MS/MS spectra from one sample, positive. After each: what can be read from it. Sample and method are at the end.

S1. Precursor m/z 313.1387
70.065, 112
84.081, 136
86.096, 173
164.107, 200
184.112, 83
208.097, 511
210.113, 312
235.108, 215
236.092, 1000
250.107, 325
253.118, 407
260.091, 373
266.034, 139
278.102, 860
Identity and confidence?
The ion is C14H21N2O6+. Class: Carboxylic acids and derivatives. Estimated probability 0.99. Elutes at 2.3 min.
Peak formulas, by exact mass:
  m/z 278.102 C14H16NO5+ (H2O + NH3 lost)
  m/z 260.091 C14H14NO4+ (2 H2O + NH3 lost)
  m/z 253.118 C12H17N2O4+ (C2H4O2 lost)
  m/z 250.107 C13H16NO4+ (CH5NO2 lost)
  m/z 236.092 C12H14NO4+ (C2H7NO2 lost)
  m/z 235.108 C12H15N2O3+ (C2H6O3 lost)
  m/z 210.113 C11H16NO3+ (C3H5NO3 lost)
  m/z 208.097 C11H14NO3+ (C3H7NO3 lost)
  m/z 184.112 C13H14N+ (CH7NO6 lost)
  m/z 164.107 C10H14NO+ (C4H7NO5 lost)
  m/z 86.096 C5H12N+
  m/z 84.081 C5H10N+
  m/z 70.065 C4H8N+

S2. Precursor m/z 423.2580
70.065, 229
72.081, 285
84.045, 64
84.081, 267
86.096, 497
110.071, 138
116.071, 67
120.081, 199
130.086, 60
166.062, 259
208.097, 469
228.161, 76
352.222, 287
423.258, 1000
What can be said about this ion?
Likely formula C19H36N4O5 ([M+Na]+, ion C19H36N4NaO5+). This ion alone may not settle the call. Estimated probability 0.93. Elutes at 2.4 min.
Peak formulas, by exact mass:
  m/z 423.258 C19H36N4NaO5+ (precursor)
  m/z 228.161 C13H21N2Na+•
  m/z 208.097 C11H14NO3+
  m/z 130.086 C6H12NO2+
  m/z 120.081 C8H10N+
  m/z 116.071 C5H10NO2+
  m/z 110.071 C5H8N3+
  m/z 86.096 C5H12N+
  m/z 84.081 C5H10N+
  m/z 84.045 C4H6NO+
  m/z 72.081 C4H10N+
  m/z 70.065 C4H8N+

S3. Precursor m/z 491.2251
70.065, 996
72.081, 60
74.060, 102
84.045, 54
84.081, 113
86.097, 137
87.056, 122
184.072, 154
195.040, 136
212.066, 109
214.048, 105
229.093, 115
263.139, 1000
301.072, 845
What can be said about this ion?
Likely formula C22H30N6O7 ([M+H]+, ion C22H31N6O7+). Class: Polypeptides. Estimated probability 0.91. Elutes at 2.3 min.
Structure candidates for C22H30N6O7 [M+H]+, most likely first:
  NC(=O)CC(N)C(=O)NC(CC(N)=O)C(=O)N1CCCC1C(=O)NC(Cc1ccccc1)C(=O)O (in silico) (0.21)
  other (0.79)
Peak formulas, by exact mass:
  m/z 301.072 C16H13O6+ (C6H18N6O lost)
  m/z 263.139 C14H19N2O3+
  m/z 229.093 C8H13N4O4+
  m/z 212.066 C8H10N3O4+
  m/z 195.040 C8H7N2O4+
  m/z 184.072 C7H10N3O3+
  m/z 87.056 C3H7N2O+
  m/z 86.097 C5H12N+
  m/z 84.081 C5H10N+
  m/z 84.045 C4H6NO+
  m/z 74.060 C3H8NO+
  m/z 72.081 C4H10N+
  m/z 70.065 C4H8N+

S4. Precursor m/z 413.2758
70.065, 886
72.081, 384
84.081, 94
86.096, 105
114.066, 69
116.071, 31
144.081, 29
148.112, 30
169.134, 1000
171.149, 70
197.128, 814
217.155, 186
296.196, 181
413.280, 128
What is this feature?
Likely formula C20H36N4O5 ([M+H]+, ion C20H37N4O5+). Class: Polypeptides. Estimated probability 0.96. Elutes at 2.4 min.
Structure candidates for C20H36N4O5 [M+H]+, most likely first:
  CC(C)C(NC(=O)C(NC(=O)C(NC(=O)C1CCCN1)C(C)C)C(C)C)C(=O)O (in silico) (0.20)
  other (0.80)
Peak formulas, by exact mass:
  m/z 413.280 C20H37N4O5+ (precursor)
  m/z 296.196 C15H26N3O3+ (C5H11NO2 lost)
  m/z 217.155 C10H21N2O3+ (C10H16N2O2 lost)
  m/z 197.128 C10H17N2O2+
  m/z 171.149 C9H19N2O+
  m/z 169.134 C9H17N2O+
  m/z 114.066 C4H8N3O+
  m/z 86.096 C5H12N+
  m/z 84.081 C5H10N+
  m/z 72.081 C4H10N+
  m/z 70.065 C4H8N+

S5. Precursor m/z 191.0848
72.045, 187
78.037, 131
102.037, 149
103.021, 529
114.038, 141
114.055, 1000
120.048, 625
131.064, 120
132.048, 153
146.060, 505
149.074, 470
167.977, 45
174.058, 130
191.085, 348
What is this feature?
Tentative composition C7H15N2O2S+. Estimated probability 0.82. Elutes at 2.4 min.
Peak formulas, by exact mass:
  m/z 191.085 C7H15N2O2S+ (precursor)
  m/z 174.058 C7H12NO2S+ (NH3 lost)
  m/z 149.074 C5H13N2OS+ (C2H2O lost)
  m/z 132.048 C5H10NOS+ (C2H5NO lost)
  m/z 131.064 C5H11N2S+ (C2H4O2 lost)
  m/z 120.048 C4H10NOS+ (C3H5NO lost)
  m/z 114.055 C5H8NO2+ (C2H7NS lost)
  m/z 114.038 C5H8NS+ (C2H7NO2 lost)
  m/z 103.021 C4H7OS+ (C3H8N2O lost)
  m/z 102.037 C4H8NS+ (C3H7NO2 lost)
  m/z 78.037 C2H8NS+ (C5H7NO2 lost)
  m/z 72.045 C3H6NO+ (C4H9NOS lost)
